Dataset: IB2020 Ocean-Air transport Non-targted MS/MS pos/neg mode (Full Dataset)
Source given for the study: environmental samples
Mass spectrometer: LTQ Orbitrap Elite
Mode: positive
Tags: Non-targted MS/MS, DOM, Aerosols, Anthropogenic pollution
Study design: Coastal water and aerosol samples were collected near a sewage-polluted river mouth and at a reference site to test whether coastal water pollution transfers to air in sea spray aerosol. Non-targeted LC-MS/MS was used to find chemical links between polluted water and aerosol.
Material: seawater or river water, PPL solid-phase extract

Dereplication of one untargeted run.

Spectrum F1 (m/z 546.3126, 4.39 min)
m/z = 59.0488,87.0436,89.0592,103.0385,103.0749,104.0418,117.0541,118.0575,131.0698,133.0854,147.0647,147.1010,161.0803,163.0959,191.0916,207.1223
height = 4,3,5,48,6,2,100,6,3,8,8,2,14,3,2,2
label = -,-,C4H9O2+,C4H7O3+,C5H11O2+,-,C5H9O3+,-,-,C6H13O3+,C6H11O4+,-,C7H13O4+,-,-,-
-> C23H48NO13+; most likely C23H44O13 as [M+NH4]+. No structure assigned.
Candidates for C23H44O13 [M+NH4]+, with the chance of each: CCOC(=O)COCCOCCOCCOCCOCCOCCOCCOCCOCC(=O)OC (in silico) 13% | COC(=O)CCOCCOCCOCCOCCOCCOCCOCCOCCOCC(=O)OC 8% | COC(=O)COCCOCCOCCOCCOCCOCCOCCOCCOCCOC(C)=O 6% | CCOC(=O)CCOCCOCCOCCOCCOCCOCCOCCOCCOCC(=O)O 4% | COC(=O)CCOCCOCCOCCOCCOCCOCCOCCOCCOCCC(=O)O 3% | none of these 66%

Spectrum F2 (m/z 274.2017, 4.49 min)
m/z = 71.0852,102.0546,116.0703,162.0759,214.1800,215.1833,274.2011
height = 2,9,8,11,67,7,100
label = -,C4H8NO2+,C5H10NO2+,C6H12NO4+,C12H24NO2+,-,C14H28NO4+ (precursor)
-> C14H28NO4+; most likely C14H27NO4 as [M+H]+. No structure assigned. Likely class: Carboxylic acids and derivatives.
Candidates for C14H27NO4 [M+H]+, with the chance of each: 3-[2-carboxyethyl(octyl)amino]propanoic acid, CCCCCCCCN(CCC(=O)O)CCC(=O)O 36% | 3-[2-carboxyethyl(2-ethylhexyl)amino]propanoic acid, CCCCC(CC)CN(CCC(=O)O)CCC(=O)O 18% | none of these 46%

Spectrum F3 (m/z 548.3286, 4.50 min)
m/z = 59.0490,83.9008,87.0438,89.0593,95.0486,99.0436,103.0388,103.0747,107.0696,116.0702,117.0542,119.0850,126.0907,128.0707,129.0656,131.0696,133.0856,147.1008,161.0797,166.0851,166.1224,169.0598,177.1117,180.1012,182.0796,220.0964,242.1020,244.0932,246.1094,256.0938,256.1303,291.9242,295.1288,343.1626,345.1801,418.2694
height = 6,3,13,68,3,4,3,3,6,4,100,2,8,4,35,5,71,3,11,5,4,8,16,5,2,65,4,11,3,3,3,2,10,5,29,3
label = C3H7O+,-,C4H7O2+,C4H9O2+,-,C5H7O2+,-,-,C4H11O3+,-,C5H9O3+,-,-,-,-,-,C6H13O3+,-,C7H13O4+,C9H12NO2+,-,-,C8H17O4+,C10H14NO2+,-,C12H14NO3+,C11H16NO5+,C11H16O6+•,-,-,-,-,-,-,-,-
-> Ion formula C23H50NO13+; adduct and structure open.

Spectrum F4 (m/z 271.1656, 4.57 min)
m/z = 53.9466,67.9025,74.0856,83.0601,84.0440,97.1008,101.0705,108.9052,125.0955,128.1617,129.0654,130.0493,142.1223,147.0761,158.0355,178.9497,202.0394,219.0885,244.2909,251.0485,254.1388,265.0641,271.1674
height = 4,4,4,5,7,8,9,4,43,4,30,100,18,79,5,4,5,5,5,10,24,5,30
label = -,-,-,C4H7N2+,C4H6NO+,C7H13+,C4H9N2O+,-,C8H13O+,-,C5H9N2O2+,C5H8NO3+,C8H16NO+,C5H11N2O3+,-,-,-,-,-,-,-,-,C13H23N2O4+ (precursor)
-> Ion formula C13H23N2O4+; adduct and structure open. Likely class: Carboxylic acids and derivatives.

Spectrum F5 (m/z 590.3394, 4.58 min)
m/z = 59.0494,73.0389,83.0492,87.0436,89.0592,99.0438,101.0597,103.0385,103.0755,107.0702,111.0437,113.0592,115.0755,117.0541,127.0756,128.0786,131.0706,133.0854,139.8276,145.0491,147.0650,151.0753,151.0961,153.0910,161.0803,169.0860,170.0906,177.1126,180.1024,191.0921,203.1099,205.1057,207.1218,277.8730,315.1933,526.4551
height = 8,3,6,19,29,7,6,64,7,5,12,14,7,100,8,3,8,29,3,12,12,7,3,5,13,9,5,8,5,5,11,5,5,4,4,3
label = C3H7O+,-,C5H7O+,C4H7O2+,C4H9O2+,C5H7O2+,C5H9O2+,C4H7O3+,C5H11O2+,C4H11O3+,C6H7O2+,C6H9O2+,C6H11O2+,C5H9O3+,C7H11O2+,-,C6H11O3+,C6H13O3+,-,C6H9O4+,C6H11O4+,C9H11O2+,-,C9H13O2+,C7H13O4+,C9H13O3+,-,-,-,-,-,C9H17O5+,C9H19O5+,-,-,-
-> C25H52NO14+; most likely C25H48O14 as [M+NH4]+. No structure assigned. Likely class: Carboxylic acids and derivatives.
Candidates for C25H48O14 [M+NH4]+, with the chance of each: COC(=O)CCOCCOCCOCCOCCOCCOCCOCCOCCOCCOCC(=O)OC 26% | CCOC(=O)COCCOCCOCCOCCOCCOCCOCCOCCOCCOCC(=O)OC (in silico) 9% | COC(=O)COCCOCCOCCOCCOCCOCCOCCOCCOCCOCCOC(C)=O 8% | COC(=O)CCOCCOCCOCCOCCOCCOCCOCCOCCOCCOCCC(=O)O 5% | none of these 52%

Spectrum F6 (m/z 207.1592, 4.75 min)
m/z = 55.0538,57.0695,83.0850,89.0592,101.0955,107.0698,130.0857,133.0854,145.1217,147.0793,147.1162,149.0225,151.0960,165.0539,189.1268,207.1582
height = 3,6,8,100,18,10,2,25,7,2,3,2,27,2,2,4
label = -,C4H9+,C6H11+,C4H9O2+,C6H13O+,C4H11O3+,-,C6H13O3+,C8H17O2+,-,-,-,C6H15O4+,-,-,C10H23O4+ (precursor)
-> [M+H]+ of C10H22O4: Triethylene glycol monobutyl ether, CCCCOCCOCCOCCO. Likely class: Organooxygen compounds.
Candidates for C10H22O4 [M+H]+, with the chance of each: Triethylene glycol monobutyl ether, CCCCOCCOCCOCCO 96% | none of these 4%

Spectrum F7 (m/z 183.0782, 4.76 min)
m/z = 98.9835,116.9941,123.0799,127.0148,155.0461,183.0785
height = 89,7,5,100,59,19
label = H4O4P+,-,-,C2H8O4P+,C4H12O4P+,C6H16O4P+ (precursor)
-> [M+H]+ of C6H15O4P: Triethyl phosphate, CCOP(=O)(OCC)OCC. Likely class: Organic phosphoric acids and derivatives.
Candidates for C6H15O4P [M+H]+, with the chance of each: Triethyl phosphate, CCOP(=O)(OCC)OCC 97% | none of these 3%

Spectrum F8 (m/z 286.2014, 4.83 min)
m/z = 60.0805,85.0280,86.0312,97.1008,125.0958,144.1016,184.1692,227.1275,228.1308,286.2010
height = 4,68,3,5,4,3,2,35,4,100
label = C3H10N+,C4H5O2+,-,C7H13+,C8H13O+,C7H14NO2+,-,C12H19O4+,-,C15H28NO4+ (precursor)
-> Ion formula C15H28NO4+; adduct and structure open. Likely class: Fatty Acyls.

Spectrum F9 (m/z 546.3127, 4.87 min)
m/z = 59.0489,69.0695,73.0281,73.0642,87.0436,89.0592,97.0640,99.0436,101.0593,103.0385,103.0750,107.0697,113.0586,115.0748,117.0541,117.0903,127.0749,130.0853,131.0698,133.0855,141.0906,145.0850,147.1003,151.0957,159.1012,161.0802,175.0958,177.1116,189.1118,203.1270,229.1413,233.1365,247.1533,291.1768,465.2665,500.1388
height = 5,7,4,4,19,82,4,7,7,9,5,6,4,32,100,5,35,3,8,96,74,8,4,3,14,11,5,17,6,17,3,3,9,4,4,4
label = C3H7O+,C5H9+,-,-,C4H7O2+,C4H9O2+,-,C5H7O2+,C5H9O2+,C4H7O3+,C5H11O2+,C4H11O3+,-,C6H11O2+,C5H9O3+,C6H13O2+,C7H11O2+,-,C6H11O3+,C6H13O3+,C8H13O2+,C7H13O3+,C7H15O3+,-,C8H15O3+,C7H13O4+,C8H15O4+,C8H17O4+,C9H17O4+,C10H19O4+,-,-,C12H23O5+,-,C22H41O10+,-
-> C23H48NO13+; most likely C23H44O13 as [M+NH4]+. No structure assigned.

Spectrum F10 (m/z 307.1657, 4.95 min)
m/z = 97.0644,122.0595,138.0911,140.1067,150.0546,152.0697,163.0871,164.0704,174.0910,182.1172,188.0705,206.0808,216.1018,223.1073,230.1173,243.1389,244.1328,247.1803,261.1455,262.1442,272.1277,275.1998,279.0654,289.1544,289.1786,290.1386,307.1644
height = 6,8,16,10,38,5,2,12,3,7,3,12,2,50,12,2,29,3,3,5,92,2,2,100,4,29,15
label = C6H9O+,C7H8NO+,C8H12NO+,C8H14NO+,C8H8NO2+,C8H10NO2+,-,C9H10NO2+,-,C10H16NO2+,-,C11H12NO3+,-,C11H15N2O3+,C14H16NO2+,-,C15H18NO2+,-,-,-,C16H18NO3+,-,-,C16H21N2O3+,-,-,C16H23N2O4+ (precursor)
-> Ion formula C16H23N2O4+; adduct and structure open.

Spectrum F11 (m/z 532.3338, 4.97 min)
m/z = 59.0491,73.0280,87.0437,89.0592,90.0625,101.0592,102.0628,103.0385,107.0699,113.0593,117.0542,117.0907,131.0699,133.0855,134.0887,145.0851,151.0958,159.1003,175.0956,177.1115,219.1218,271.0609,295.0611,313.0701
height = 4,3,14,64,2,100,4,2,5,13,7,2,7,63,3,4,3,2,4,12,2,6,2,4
label = C3H7O+,-,C4H7O2+,C4H9O2+,-,C5H9O2+,-,-,C4H11O3+,C6H9O2+,C5H9O3+,-,C6H11O3+,C6H13O3+,-,-,-,-,C8H15O4+,C8H17O4+,-,-,-,-
-> C23H50NO12+; most likely C23H46O12 as [M+NH4]+. No structure assigned.
Candidates for C23H46O12 [M+NH4]+, with the chance of each: COC(=O)CCCOCCOCCOCCOCCOCCOCCOCCOCCOCCO (in silico) 4% | CCOC(=O)CCOCCOCCOCCOCCOCCOCCOCCOCCOCCO 4% | OCCOCCOCCOCCOCCOCCOCCOCCOCCOCCOCC1CO1 3% | none of these 89%

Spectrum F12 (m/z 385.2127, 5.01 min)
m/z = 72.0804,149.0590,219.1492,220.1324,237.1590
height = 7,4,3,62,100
label = C4H10N+,C9H9O2+,-,C13H18NO2+,C13H21N2O2+
-> Ion formula C22H29N2O4+; adduct and structure open.
